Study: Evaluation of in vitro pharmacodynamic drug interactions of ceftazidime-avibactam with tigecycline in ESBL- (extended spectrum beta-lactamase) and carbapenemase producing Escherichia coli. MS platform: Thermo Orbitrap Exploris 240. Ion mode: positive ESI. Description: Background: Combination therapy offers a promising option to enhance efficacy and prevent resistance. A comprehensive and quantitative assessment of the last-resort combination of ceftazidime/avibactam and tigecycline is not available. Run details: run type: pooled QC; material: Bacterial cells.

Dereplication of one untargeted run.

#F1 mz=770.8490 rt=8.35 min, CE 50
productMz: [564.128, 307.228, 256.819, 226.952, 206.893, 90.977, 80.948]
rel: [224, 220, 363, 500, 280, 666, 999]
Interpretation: Not annotated.

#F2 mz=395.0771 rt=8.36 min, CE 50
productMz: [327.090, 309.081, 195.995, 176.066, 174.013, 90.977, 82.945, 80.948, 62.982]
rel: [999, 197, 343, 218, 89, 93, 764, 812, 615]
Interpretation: Not annotated.

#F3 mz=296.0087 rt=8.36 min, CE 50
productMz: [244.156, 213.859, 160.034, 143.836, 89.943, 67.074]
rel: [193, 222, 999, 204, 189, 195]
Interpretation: Unassigned.

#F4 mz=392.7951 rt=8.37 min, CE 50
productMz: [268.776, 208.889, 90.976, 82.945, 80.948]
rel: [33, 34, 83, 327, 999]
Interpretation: Unknown.

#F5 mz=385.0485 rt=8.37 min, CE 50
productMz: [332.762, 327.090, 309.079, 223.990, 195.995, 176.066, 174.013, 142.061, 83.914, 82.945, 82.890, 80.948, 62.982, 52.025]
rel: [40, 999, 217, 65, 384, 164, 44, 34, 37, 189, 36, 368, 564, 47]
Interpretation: No confident match or formula.

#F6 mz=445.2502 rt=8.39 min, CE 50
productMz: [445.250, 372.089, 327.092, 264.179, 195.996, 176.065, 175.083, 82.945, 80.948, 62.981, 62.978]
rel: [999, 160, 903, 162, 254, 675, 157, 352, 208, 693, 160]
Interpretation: No annotation.

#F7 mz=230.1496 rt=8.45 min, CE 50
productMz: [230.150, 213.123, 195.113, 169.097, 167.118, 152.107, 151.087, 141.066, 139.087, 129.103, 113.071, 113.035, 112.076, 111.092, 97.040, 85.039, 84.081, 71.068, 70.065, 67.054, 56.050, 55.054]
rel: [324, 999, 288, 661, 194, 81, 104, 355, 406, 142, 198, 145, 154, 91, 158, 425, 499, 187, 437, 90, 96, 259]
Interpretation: Ion C10H20N3O3+, likely [M+H]+ of C10H19N3O3; structure open.
Fragment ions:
- 55.054 C4H7+
- 56.050 C3H6N+
- 67.054 C5H7+
- 70.065 C4H8N+
- 84.081 C5H10N+
- 85.039 C3H5N2O+
- 97.040 C4H5N2O+
- 111.092 C6H11N2+
- 112.076 C6H10NO+
- 113.035 C4H5N2O2+
- 113.071 C5H9N2O+
- 129.103 C6H13N2O+
- 139.087 C7H11N2O+ loss of C3H9NO2
- 141.066 C6H9N2O2+ loss of C4H11NO
- 151.087 C8H11N2O+ loss of C2H9NO2
- 152.107 C9H14NO+ loss of CH6N2O2
- 167.118 C9H15N2O+ loss of CH5NO2
- 169.097 C8H13N2O2+ loss of C2H7NO
- 195.113 C10H15N2O2+ loss of H2O + NH3
- 213.123 C10H17N2O3+ loss of NH3
- 230.150 C10H20N3O3+ (precursor)
Structure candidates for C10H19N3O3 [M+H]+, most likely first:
- CC(O)C1NC(=O)C(CCCCN)NC1=O (in silico) 0.13
- something else 0.87

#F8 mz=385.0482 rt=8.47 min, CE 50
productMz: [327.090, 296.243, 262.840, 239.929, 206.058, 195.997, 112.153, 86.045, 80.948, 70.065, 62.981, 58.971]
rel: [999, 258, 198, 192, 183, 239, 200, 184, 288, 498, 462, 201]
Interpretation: No annotation.
